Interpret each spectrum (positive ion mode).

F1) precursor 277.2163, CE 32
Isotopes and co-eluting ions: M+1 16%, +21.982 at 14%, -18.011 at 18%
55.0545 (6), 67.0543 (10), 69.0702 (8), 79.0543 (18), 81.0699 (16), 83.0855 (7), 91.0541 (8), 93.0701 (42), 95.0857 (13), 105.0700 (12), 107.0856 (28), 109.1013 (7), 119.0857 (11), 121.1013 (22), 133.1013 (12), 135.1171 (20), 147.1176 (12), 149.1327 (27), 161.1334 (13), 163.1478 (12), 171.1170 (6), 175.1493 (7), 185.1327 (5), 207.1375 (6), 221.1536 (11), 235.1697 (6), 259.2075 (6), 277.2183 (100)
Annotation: FA 18:3;O, C18H30O3, [M+H-H2O]+ (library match). The places of the oxygens and of any double bond are not determined. (fatty acid). Retention 744 s.

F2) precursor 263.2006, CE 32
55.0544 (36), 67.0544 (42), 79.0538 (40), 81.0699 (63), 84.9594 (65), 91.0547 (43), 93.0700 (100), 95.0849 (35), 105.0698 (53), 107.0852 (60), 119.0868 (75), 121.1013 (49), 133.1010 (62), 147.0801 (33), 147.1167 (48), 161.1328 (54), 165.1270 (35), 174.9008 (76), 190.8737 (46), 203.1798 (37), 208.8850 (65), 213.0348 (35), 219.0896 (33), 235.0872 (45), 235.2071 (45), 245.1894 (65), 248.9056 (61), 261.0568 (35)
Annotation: Composition C17H27O2+; not identified further. Retention 746 s.

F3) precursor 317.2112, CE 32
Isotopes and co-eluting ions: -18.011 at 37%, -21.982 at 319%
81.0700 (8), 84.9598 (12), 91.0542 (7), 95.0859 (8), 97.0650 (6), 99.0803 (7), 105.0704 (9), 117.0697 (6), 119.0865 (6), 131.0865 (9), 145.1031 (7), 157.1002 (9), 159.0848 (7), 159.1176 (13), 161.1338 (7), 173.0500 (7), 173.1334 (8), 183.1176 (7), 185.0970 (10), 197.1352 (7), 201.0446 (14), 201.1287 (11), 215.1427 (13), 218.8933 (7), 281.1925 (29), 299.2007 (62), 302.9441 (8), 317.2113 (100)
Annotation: Composition C20H29O3+; not identified further. Retention 749 s.

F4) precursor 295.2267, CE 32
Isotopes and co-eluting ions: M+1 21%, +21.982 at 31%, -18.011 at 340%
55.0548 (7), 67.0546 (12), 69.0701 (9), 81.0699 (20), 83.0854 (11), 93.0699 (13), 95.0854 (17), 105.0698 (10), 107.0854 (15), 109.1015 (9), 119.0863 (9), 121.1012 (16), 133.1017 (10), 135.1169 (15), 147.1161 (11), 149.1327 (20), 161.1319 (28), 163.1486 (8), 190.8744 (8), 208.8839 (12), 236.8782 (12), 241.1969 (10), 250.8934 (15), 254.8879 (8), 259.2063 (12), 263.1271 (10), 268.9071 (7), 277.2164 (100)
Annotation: Composition C18H31O3+; not identified further. Retention 749 s.

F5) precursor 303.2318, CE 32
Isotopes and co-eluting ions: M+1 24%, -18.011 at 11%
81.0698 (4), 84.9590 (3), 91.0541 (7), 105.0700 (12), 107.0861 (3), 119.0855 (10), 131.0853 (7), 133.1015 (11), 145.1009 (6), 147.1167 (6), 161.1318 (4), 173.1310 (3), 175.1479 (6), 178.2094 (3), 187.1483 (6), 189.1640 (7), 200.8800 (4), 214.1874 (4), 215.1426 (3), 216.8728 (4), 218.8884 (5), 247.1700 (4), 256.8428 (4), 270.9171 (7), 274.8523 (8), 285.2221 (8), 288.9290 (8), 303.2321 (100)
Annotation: Fragments: 133.1015 C10H13+, 119.0855 C9H11+, 105.0700 C8H9+. Composition C20H31O2+; not identified further. Retention 752 s.

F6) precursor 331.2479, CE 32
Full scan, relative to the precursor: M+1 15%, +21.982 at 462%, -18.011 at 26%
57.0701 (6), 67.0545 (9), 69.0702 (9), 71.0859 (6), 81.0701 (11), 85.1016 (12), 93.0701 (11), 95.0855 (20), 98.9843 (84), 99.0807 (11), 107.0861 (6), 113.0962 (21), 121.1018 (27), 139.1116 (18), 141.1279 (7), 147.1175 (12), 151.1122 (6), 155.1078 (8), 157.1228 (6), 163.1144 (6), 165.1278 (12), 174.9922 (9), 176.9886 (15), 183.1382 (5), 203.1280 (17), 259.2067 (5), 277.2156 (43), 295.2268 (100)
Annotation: Assigned ions: 295.2268 C18H31O3+, 277.2156 C18H29O2+. C18H35O5+; most likely C18H34O5 as [M+H]+. No structure assigned. Retention 754 s.

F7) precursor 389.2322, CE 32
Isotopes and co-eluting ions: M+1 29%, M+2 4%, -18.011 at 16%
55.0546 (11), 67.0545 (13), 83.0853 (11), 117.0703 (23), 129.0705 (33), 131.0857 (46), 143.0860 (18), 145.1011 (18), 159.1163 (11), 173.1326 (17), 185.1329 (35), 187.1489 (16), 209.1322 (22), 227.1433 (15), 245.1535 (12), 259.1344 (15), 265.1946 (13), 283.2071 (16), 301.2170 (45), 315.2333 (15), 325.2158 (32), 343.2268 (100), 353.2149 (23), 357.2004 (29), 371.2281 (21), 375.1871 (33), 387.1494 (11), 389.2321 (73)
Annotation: Best ion formula, uncertain: C23H33O5+. Retention 755 s.

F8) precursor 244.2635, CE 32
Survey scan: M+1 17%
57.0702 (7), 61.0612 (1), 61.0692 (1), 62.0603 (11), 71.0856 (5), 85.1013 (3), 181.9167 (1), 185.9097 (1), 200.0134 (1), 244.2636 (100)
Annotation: Main product ions: 62.0603 C2H8NO+, 57.0702 C4H9+. Composition C15H34NO+; not identified further. Retention 757 s.

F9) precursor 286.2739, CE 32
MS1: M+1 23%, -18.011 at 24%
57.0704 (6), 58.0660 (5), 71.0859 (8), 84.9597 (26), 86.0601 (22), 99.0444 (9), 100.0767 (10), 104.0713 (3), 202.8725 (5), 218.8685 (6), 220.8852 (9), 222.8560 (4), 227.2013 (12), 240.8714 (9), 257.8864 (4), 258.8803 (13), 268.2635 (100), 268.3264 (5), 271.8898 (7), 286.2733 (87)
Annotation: C17H36NO2+; most likely C17H35NO2 as [M+H]+. No structure assigned. Retention 757 s.

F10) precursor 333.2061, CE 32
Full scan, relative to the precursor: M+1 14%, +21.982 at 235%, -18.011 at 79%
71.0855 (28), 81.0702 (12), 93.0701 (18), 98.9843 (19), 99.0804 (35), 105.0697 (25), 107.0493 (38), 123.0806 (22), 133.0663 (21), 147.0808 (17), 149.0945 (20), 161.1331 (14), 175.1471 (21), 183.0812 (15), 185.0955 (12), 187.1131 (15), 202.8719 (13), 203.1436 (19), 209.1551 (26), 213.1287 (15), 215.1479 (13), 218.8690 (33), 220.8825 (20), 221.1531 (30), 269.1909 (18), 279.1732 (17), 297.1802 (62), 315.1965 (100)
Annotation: Composition C20H29O4+; not identified further. Retention 760 s.

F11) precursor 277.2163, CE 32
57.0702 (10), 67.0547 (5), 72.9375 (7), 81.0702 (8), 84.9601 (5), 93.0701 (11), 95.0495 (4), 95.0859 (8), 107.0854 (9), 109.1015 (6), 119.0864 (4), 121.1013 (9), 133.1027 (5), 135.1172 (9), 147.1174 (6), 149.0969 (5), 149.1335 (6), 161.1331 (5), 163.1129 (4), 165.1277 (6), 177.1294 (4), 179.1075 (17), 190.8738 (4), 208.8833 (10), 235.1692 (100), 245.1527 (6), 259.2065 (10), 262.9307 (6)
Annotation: Assigned ions: 259.2065 C18H27O+, 235.1692 C15H23O2+, 179.1075 C11H15O2+, 135.1172 C10H15+, 93.0701 C7H9+, 57.0702 C4H9+. Composition C18H29O2+; not identified further. Retention 761 s.

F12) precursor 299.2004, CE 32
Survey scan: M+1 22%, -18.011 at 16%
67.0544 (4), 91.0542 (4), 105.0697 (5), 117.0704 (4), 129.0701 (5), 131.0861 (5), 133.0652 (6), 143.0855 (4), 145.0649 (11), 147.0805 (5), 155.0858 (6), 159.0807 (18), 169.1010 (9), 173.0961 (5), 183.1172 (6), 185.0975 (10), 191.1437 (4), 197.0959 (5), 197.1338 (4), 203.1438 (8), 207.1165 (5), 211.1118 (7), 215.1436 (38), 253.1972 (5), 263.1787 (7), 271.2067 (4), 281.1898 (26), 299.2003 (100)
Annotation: Composition C20H27O2+; not identified further. Retention 769 s.

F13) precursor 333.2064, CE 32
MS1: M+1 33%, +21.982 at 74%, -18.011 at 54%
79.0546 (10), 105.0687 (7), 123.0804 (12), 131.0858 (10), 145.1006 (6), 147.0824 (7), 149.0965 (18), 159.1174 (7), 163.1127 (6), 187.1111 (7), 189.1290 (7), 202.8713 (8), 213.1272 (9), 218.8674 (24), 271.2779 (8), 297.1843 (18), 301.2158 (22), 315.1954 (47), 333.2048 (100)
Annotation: Fragments: 315.1954 C20H27O3+, 297.1843 C20H25O2+, 149.0965 C10H13O+. Composition C20H29O4+; not identified further. Retention 772 s.

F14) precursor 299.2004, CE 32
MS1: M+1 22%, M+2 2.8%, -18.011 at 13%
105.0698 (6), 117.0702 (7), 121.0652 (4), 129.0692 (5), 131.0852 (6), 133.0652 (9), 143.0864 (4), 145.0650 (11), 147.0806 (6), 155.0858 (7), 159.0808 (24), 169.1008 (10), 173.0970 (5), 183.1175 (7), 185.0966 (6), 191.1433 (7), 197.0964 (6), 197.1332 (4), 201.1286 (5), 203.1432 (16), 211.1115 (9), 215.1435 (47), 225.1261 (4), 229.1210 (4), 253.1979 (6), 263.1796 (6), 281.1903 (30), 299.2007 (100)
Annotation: Composition C20H27O2+; not identified further. Retention 774 s.

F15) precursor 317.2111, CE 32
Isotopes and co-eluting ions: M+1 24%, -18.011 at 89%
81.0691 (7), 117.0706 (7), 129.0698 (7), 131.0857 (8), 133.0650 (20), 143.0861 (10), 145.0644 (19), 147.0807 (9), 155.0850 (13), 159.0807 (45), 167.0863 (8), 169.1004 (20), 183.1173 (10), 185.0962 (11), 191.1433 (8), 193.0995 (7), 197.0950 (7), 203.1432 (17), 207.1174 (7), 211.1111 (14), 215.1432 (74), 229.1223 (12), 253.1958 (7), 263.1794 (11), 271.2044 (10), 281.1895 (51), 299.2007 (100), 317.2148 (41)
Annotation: Composition C20H29O3+; not identified further. Retention 777 s.

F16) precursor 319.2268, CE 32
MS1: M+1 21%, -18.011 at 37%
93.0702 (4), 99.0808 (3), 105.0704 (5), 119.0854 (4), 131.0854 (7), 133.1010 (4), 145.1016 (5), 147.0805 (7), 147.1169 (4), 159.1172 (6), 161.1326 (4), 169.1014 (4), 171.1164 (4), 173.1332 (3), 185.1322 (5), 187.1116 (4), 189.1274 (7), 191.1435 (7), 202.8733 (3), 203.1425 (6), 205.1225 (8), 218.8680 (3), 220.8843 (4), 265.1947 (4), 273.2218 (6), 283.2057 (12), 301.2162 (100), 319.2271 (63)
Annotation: Main product ions: 301.2162 C20H29O2+, 283.2057 C20H27O+. Composition C20H31O3+; not identified further. Retention 778 s.

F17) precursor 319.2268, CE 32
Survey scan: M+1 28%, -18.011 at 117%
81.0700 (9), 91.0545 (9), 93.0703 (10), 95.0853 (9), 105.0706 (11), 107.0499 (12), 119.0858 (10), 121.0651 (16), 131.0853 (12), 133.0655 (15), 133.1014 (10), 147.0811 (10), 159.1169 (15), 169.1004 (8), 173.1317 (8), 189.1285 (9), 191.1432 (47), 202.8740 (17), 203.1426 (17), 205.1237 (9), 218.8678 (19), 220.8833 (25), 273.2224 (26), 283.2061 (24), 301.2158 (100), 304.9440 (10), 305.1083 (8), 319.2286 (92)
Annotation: Composition C20H31O3+; not identified further. Retention 783 s.

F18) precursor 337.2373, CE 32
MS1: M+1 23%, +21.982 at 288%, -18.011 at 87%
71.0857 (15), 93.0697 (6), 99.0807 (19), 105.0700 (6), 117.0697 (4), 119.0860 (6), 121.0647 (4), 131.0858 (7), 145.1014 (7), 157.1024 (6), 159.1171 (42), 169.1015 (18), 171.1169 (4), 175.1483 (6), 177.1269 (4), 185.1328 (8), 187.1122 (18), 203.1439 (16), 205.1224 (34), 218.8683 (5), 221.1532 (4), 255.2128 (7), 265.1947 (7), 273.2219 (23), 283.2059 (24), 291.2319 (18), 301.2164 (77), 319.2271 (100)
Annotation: Composition C20H33O4+; not identified further. Retention 785 s.

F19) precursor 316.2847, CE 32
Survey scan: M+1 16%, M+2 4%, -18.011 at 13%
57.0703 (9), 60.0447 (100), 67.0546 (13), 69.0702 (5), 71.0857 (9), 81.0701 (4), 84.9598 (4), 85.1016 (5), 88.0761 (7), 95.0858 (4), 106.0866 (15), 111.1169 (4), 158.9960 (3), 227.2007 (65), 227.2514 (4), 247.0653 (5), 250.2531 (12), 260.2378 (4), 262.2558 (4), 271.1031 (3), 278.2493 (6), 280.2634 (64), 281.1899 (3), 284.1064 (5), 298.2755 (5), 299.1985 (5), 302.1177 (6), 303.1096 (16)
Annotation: C18H38NO3+; most likely C18H37NO3 as [M+H]+. No structure assigned. Retention 785 s.

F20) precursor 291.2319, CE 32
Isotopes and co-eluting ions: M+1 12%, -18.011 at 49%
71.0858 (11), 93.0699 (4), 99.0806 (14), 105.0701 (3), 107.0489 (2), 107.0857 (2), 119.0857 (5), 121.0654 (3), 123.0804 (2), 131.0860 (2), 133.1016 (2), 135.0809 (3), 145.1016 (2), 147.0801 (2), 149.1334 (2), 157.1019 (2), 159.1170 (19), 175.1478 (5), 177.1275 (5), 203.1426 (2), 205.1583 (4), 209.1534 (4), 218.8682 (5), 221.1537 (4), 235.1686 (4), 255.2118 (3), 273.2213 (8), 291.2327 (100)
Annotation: Composition C19H31O2+; not identified further. Retention 785 s.

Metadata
Organism or sample type: Homo sapiens
Acquired on: Thermo Q Exactive HF-X Orbitrap
Preparation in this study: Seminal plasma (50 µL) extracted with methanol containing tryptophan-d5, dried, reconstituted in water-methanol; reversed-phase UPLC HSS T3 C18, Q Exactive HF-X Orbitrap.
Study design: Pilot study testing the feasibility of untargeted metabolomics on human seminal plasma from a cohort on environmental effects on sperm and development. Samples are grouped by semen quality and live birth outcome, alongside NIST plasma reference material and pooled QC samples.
Clinical group: low semen quality
Material: seminal plasma
Birth outcome: Not-live birth
Sample: seminal quality: LSQ
Study: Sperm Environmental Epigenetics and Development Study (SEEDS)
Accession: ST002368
